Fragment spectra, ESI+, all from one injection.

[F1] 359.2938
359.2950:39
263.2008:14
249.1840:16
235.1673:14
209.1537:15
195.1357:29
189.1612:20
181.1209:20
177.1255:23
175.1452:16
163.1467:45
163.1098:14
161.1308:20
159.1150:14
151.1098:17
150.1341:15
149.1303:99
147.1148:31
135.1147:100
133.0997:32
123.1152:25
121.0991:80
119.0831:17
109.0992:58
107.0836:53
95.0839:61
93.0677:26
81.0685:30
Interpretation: The ion is C24H39O2+. Class: Steroids and steroid derivatives. Estimated probability 1.00. Observed at 349 s.
Assigned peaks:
  81.0685 C6H9+
  93.0677 C7H9+
  95.0839 C7H11+
  107.0836 C8H11+
  109.0992 C8H13+
  119.0831 C9H11+
  121.0991 C9H13+
  123.1152 C9H15+
  133.0997 C10H13+
  135.1147 C10H15+
  147.1148 C11H15+
  149.1303 C11H17+
  151.1098 C10H15O+
  159.1150 C12H15+
  161.1308 C12H17+ (loss of C12H22O2)
  163.1098 C11H15O+ (loss of C13H24O)
  163.1467 C12H19+ (loss of C12H20O2)
  175.1452 C13H19+ (loss of C11H20O2)
  177.1255 C12H17O+ (loss of C12H22O)
  181.1209 C11H17O2+ (loss of C13H22)
  189.1612 C14H21+ (loss of C10H18O2)
  195.1357 C12H19O2+ (loss of C12H20)
  235.1673 C15H23O2+ (loss of C9H16)

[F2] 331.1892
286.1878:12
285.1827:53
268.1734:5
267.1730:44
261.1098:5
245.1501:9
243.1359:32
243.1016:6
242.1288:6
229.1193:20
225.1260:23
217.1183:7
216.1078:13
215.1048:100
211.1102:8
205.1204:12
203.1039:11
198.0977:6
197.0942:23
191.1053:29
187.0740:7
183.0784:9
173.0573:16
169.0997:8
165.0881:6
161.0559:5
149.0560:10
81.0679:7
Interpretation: Tentative: carnosol (C20H26O4, [M+H]+), CC(C)c1cc2c(c(O)c1O)C13CCCC(C)(C)C1CC2OC3=O, or a close isomer. Observed at 312 s.
Assigned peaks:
  165.0881 C10H13O2+ (loss of C10H14O2)
  169.0997 C13H13+ (loss of C7H14O4)
  173.0573 C11H9O2+ (loss of C9H18O2)
  183.0784 C13H11O+ (loss of C7H16O3)
  187.0740 C12H11O2+ (loss of C8H16O2)
  191.1053 C12H15O2+ (loss of C8H12O2)
  197.0942 C14H13O+ (loss of C6H14O3)
  203.1039 C13H15O2+ (loss of C7H12O2)
  205.1204 C13H17O2+ (loss of C7H10O2)
  211.1102 C15H15O+ (loss of C5H12O3)
  215.1048 C14H15O2+ (loss of C6H12O2)
  217.1183 C14H17O2+ (loss of C6H10O2)
  225.1260 C16H17O+ (loss of C4H10O3)
  229.1193 C15H17O2+ (loss of C5H10O2)
  243.1359 C16H19O2+ (loss of C4H8O2)
  245.1501 C16H21O2+ (loss of C4H6O2)
  261.1098 C15H17O4+ (loss of C5H10)
  267.1730 C19H23O+ (loss of CH2O2 + H2O)
  285.1827 C19H25O2+ (loss of CH2O2)

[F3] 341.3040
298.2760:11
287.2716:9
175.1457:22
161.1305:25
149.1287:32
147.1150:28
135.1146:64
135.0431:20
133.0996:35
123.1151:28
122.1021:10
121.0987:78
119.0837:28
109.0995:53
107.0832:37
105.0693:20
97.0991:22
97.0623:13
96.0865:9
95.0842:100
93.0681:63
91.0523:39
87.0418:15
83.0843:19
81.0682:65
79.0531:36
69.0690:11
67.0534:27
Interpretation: The ion is C21H41O3+. Estimated probability 0.99. Observed at 371 s.
Assigned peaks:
  67.0534 C5H7+
  69.0690 C5H9+
  79.0531 C6H7+
  81.0682 C6H9+
  83.0843 C6H11+
  91.0523 C7H7+
  93.0681 C7H9+
  95.0842 C7H11+
  97.0991 C7H13+
  105.0693 C8H9+
  107.0832 C8H11+
  109.0995 C8H13+
  119.0837 C9H11+
  121.0987 C9H13+
  123.1151 C9H15+
  133.0996 C10H13+
  135.1146 C10H15+
  147.1150 C11H15+ (loss of C10H26O3)
  161.1305 C12H17+ (loss of C9H24O3)
  175.1457 C13H19+ (loss of C8H22O3)
  287.2716 C21H35+ (loss of 3 H2O)

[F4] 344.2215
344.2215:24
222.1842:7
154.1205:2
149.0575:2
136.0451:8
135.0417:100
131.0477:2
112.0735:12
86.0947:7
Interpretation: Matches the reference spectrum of Piperolein B. Formula C21H29NO3, ion [M+H]+, structure O=C(CCCCCCC=Cc1ccc2c(c1)OCO2)N1CCCCC1. Observed at 345 s.
Assigned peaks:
  86.0947 C5H12N+ (*N1CCCCC1)
  112.0735 C6H10NO+ (*C(=O)N1CCCCC1)
  131.0477 C9H7O+
  135.0417 C8H7O2+
  154.1205 C9H16NO+ (*CCCC(=O)N1CCCCC1)
  222.1842 C14H24NO+ (*C=CCCCCCCC(=O)N1CCCCC1)
  344.2215 C21H30NO3+ precursor

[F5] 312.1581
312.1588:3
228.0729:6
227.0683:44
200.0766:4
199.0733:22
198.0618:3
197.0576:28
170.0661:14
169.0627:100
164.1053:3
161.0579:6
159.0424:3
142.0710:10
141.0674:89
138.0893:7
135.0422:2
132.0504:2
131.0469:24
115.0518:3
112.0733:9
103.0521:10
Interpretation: The ion is C19H22NO3+. Estimated probability 1.00. Observed at 308 s.
Assigned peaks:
  103.0521 C8H7+
  112.0733 C6H10NO+
  131.0469 C9H7O+ (loss of C10H15NO2)
  138.0893 C8H12NO+ (loss of C11H10O2)
  141.0674 C11H9+ (loss of C8H13NO3)
  161.0579 C10H9O2+ (loss of C9H13NO)
  169.0627 C12H9O+ (loss of C7H13NO2)
  197.0576 C13H9O2+ (loss of C6H13NO)
  199.0733 C13H11O2+ (loss of C6H11NO)
  227.0683 C14H11O3+ (loss of C5H11N)
  312.1588 C19H22NO3+ precursor

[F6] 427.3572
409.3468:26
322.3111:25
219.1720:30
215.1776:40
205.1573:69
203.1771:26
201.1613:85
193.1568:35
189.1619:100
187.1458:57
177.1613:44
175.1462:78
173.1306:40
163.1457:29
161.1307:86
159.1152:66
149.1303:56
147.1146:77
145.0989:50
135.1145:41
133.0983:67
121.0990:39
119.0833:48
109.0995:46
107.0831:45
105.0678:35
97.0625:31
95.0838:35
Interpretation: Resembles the [M+H]+ spectrum of 3-Hydroxy-11-ursen-28,13-olide (CC1CCC23CCC4(C)C5(C)CCC6C(C)(C)C(O)CCC6(C)C5C=CC4(OC2=O)C3C1C, m/z 455.3520); the precursor differs by -CO. (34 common, 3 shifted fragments) That gives C29H46O2 ([M+H]+). Treat the relationship as a lead only. Observed at 333 s.
Assigned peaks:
  95.0838 C7H11+
  105.0678 C8H9+
  107.0831 C8H11+
  109.0995 C8H13+
  119.0833 C9H11+
  121.0990 C9H13+
  135.1145 C10H15+
  145.0989 C11H13+
  147.1146 C11H15+
  149.1303 C11H17+
  159.1152 C12H15+
  161.1307 C12H17+
  163.1457 C12H19+
  173.1306 C13H17+
  175.1462 C13H19+
  177.1613 C13H21+
  187.1458 C14H19+
  189.1619 C14H21+
  201.1613 C15H21+
  203.1771 C15H23+
  215.1776 C16H23+
  219.1720 C15H23O+

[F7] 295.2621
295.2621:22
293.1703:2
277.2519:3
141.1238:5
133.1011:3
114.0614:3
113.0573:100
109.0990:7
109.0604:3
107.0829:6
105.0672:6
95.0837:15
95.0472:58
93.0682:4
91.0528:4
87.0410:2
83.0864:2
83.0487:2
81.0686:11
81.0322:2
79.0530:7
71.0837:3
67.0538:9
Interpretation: The ion is C19H35O2+. Estimated probability 1.00. Observed at 379 s.
Assigned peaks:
  67.0538 C5H7+
  79.0530 C6H7+
  81.0686 C6H9+
  93.0682 C7H9+
  95.0472 C6H7O+
  95.0837 C7H11+
  109.0990 C8H13+ (loss of C11H22O2)
  113.0573 C6H9O2+ (loss of C13H26)
  295.2621 C19H35O2+ precursor

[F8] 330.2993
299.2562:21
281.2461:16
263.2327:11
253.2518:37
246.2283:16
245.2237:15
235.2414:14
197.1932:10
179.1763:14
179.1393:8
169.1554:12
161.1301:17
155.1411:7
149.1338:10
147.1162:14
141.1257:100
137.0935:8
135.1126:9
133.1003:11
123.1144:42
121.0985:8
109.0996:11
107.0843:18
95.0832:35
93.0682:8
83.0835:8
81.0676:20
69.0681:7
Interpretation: C19H40NO3+; most likely C19H36O3 as [M+NH4]+. No structure assigned. Estimated probability 0.90. Observed at 412 s.
Assigned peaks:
  69.0681 C5H9+
  83.0835 C6H11+
  93.0682 C7H9+
  107.0843 C8H11+
  109.0996 C8H13+
  123.1144 C9H15+
  133.1003 C10H13+ (loss of C9H27NO3)
  137.0935 C9H13O+ (loss of C10H27NO2)
  141.1257 C9H17O+ (loss of C10H23NO2)
  147.1162 C11H15+ (loss of C8H25NO3)
  155.1411 C10H19O+ (loss of C9H21NO2)
  161.1301 C12H17+ (loss of C7H23NO3)
  169.1554 C11H21O+ (loss of C8H19NO2)
  179.1763 C13H23+ (loss of C6H17NO3)
  245.2237 C18H29+ (loss of CH11NO3)
  263.2327 C18H31O+ (loss of CH9NO2)
  281.2461 C18H33O2+ (loss of CH7NO)
  299.2562 C18H35O3+ (loss of CH5N)

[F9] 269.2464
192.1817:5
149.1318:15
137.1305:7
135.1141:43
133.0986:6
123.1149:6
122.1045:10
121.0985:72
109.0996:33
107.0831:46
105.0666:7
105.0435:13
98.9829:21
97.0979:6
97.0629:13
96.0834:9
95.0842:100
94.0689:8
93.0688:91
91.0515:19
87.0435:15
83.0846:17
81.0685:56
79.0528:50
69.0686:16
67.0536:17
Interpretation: The ion is C17H33O2+. Estimated probability 1.00. Observed at 328 s.
Assigned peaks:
  67.0536 C5H7+
  69.0686 C5H9+
  79.0528 C6H7+ (loss of C11H26O2)
  81.0685 C6H9+ (loss of C11H24O2)
  83.0846 C6H11+ (loss of C11H22O2)
  87.0435 C4H7O2+ (loss of C13H26)
  93.0688 C7H9+ (loss of C10H24O2)
  95.0842 C7H11+ (loss of C10H22O2)
  97.0629 C6H9O+ (loss of C11H24O)
  107.0831 C8H11+ (loss of C9H22O2)
  109.0996 C8H13+ (loss of C9H20O2)
  123.1149 C9H15+ (loss of C8H18O2)
  133.0986 C10H13+ (loss of C7H20O2)
  135.1141 C10H15+ (loss of C7H18O2)
  137.1305 C10H17+ (loss of C7H16O2)

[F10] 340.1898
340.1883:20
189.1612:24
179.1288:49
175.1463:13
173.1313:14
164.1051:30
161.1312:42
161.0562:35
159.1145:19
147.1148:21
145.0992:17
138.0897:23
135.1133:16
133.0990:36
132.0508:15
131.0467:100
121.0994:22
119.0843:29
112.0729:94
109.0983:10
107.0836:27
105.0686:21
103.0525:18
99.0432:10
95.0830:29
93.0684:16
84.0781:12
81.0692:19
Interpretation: The ion is C21H26NO3+. Class: Benzodioxoles. Estimated probability 0.98. Observed at 331 s.
Assigned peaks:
  81.0692 C6H9+
  93.0684 C7H9+
  99.0432 C5H7O2+
  103.0525 C8H7+
  105.0686 C8H9+
  107.0836 C8H11+
  119.0843 C9H11+
  121.0994 C9H13+
  131.0467 C9H7O+
  133.0990 C10H13+
  138.0897 C8H12NO+
  145.0992 C11H13+ (loss of C10H13NO3)
  147.1148 C11H15+ (loss of C10H11NO3)
  159.1145 C12H15+ (loss of C9H11NO3)
  161.1312 C12H17+ (loss of C9H9NO3)
  164.1051 C10H14NO+ (loss of C11H12O2)
  173.1313 C13H17+ (loss of C8H9NO3)
  175.1463 C13H19+ (loss of C8H7NO3)
  179.1288 C11H17NO+•
  189.1612 C14H21+ (loss of C7H5NO3)
  340.1883 C21H26NO3+ precursor

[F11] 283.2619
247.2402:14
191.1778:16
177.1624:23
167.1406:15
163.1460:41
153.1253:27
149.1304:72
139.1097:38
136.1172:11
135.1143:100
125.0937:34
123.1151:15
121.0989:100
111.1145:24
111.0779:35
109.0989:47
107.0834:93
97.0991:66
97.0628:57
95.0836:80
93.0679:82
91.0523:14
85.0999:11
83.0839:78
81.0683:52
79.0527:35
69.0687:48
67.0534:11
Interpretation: The ion is C18H35O2+. Class: Fatty Acyls. Estimated probability 1.00. Observed at 358 s.
Assigned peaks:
  67.0534 C5H7+
  69.0687 C5H9+
  79.0527 C6H7+
  81.0683 C6H9+
  83.0839 C6H11+
  85.0999 C6H13+ (loss of C12H22O2)
  91.0523 C7H7+ (loss of C11H28O2)
  93.0679 C7H9+ (loss of C11H26O2)
  95.0836 C7H11+ (loss of C11H24O2)
  97.0628 C6H9O+ (loss of C12H26O)
  97.0991 C7H13+ (loss of C11H22O2)
  107.0834 C8H11+ (loss of C10H24O2)
  109.0989 C8H13+ (loss of C10H22O2)
  111.1145 C8H15+ (loss of C10H20O2)
  121.0989 C9H13+ (loss of C9H22O2)
  123.1151 C9H15+ (loss of C9H20O2)
  125.0937 C8H13O+ (loss of C10H22O)
  135.1143 C10H15+ (loss of C8H20O2)
  139.1097 C9H15O+ (loss of C9H20O)
  149.1304 C11H17+ (loss of C7H18O2)
  153.1253 C10H17O+ (loss of C8H18O)
  167.1406 C11H19O+ (loss of C7H16O)
  247.2402 C18H31+ (loss of 2 H2O)

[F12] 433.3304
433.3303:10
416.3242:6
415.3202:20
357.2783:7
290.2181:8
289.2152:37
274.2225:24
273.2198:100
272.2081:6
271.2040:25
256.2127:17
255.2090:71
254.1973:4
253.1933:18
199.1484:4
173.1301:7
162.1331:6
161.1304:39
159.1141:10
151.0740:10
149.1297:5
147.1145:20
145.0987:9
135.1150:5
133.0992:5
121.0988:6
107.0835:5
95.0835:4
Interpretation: C27H45O4+; most likely C27H44O4 as [M+H]+. No structure assigned. Estimated probability 0.95. Observed at 352 s.
Assigned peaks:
  107.0835 C8H11+
  121.0988 C9H13+
  133.0992 C10H13+
  135.1150 C10H15+
  145.0987 C11H13+
  147.1145 C11H15+
  149.1297 C11H17+
  151.0740 C9H11O2+
  159.1141 C12H15+
  161.1304 C12H17+
  173.1301 C13H17+
  255.2090 C19H27+ (loss of C8H18O4)
  271.2040 C19H27O+ (loss of C8H18O3)
  273.2198 C19H29O+ (loss of C8H16O3)
  433.3303 C27H45O4+ precursor

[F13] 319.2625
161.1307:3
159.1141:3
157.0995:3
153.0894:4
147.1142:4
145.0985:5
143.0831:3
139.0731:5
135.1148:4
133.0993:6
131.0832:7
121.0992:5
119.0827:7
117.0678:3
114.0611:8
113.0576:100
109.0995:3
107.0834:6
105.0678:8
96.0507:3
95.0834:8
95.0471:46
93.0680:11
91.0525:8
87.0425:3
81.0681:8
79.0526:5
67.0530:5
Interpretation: The ion is C21H35O2+. Estimated probability 0.98. Observed at 364 s.
Assigned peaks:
  67.0530 C5H7+
  79.0526 C6H7+
  81.0681 C6H9+
  91.0525 C7H7+
  93.0680 C7H9+
  95.0471 C6H7O+
  95.0834 C7H11+
  105.0678 C8H9+
  107.0834 C8H11+
  113.0576 C6H9O2+
  121.0992 C9H13+ (loss of C12H22O2)
  131.0832 C10H11+ (loss of C11H24O2)
  133.0993 C10H13+ (loss of C11H22O2)
  139.0731 C8H11O2+ (loss of C13H24)
  145.0985 C11H13+ (loss of C10H22O2)
  147.1142 C11H15+ (loss of C10H20O2)

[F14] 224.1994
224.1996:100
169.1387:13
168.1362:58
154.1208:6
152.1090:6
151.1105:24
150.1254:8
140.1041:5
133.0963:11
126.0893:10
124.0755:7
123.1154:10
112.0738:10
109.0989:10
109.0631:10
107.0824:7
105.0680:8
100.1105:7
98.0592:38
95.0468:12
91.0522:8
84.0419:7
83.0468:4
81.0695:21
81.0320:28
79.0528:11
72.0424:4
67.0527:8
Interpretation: [M+H]+ of Pellitorine (C14H25NO); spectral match. CCCCCC=CC=CC(O)=NCC(C)C Could also be FA 10:2 amide of isobutylamine. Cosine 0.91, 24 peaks. Observed at 319 s.
Assigned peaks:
  72.0424 C3H6NO+ (loss of C11H20)
  79.0528 C6H7+ (loss of C8H19NO)
  81.0320 C5H5O+ (loss of C9H21N)
  81.0695 C6H9+ (loss of C8H17NO)
  91.0522 C7H7+ (loss of C7H19NO)
  95.0468 C6H7O+ (loss of C8H19N)
  98.0592 C5H8NO+ (loss of C9H18)
  100.1105 C6H14N+ (loss of C8H12O)
  105.0680 C8H9+ (loss of C6H17NO)
  109.0631 C7H9O+ (loss of C7H17N)
  109.0989 C8H13+ (loss of C6H13NO)
  112.0738 C6H10NO+ (loss of C8H16)
  123.1154 C9H15+ (loss of C5H11NO)
  126.0893 C7H12NO+ (loss of C7H14)
  150.1254 C10H16N+ (loss of C4H10O)
  151.1105 C10H15O+ (loss of C4H11N)
  154.1208 C9H16NO+ (loss of C5H10)
  168.1362 C10H18NO+ (loss of C4H8)
  224.1996 C14H26NO+ precursor

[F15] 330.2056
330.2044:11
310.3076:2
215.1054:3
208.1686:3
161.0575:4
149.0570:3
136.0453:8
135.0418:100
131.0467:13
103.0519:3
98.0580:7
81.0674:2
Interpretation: The ion is C20H28NO3+. Class: Benzodioxoles. Estimated probability 1.00. Observed at 326 s.
Assigned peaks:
  98.0580 C5H8NO+
  131.0467 C9H7O+ (loss of C11H21NO2)
  135.0418 C8H7O2+ (loss of C12H21NO)
  161.0575 C10H9O2+ (loss of C10H19NO)
  330.2044 C20H28NO3+ precursor

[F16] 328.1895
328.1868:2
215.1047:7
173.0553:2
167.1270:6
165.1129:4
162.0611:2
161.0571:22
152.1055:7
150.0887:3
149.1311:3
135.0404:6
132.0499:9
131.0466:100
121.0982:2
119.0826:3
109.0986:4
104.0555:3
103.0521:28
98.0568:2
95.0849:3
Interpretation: The ion is C20H26NO3+. Class: Benzodioxoles. Estimated probability 1.00. Observed at 321 s.
Assigned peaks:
  103.0521 C8H7+
  131.0466 C9H7O+ (loss of C11H19NO2)
  152.1055 C9H14NO+ (loss of C11H12O2)
  161.0571 C10H9O2+ (loss of C10H17NO)
  215.1047 C14H15O2+ (loss of C6H11NO)
  328.1868 C20H26NO3+ precursor

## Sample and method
Source: Homo sapiens
Mass spectrometer: maXis
Study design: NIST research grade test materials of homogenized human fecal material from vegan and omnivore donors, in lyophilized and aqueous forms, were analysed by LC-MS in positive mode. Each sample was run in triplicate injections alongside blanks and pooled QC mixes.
Material: homogenized human fecal material
Method: positive polarity, maXis Q-TOF
Project: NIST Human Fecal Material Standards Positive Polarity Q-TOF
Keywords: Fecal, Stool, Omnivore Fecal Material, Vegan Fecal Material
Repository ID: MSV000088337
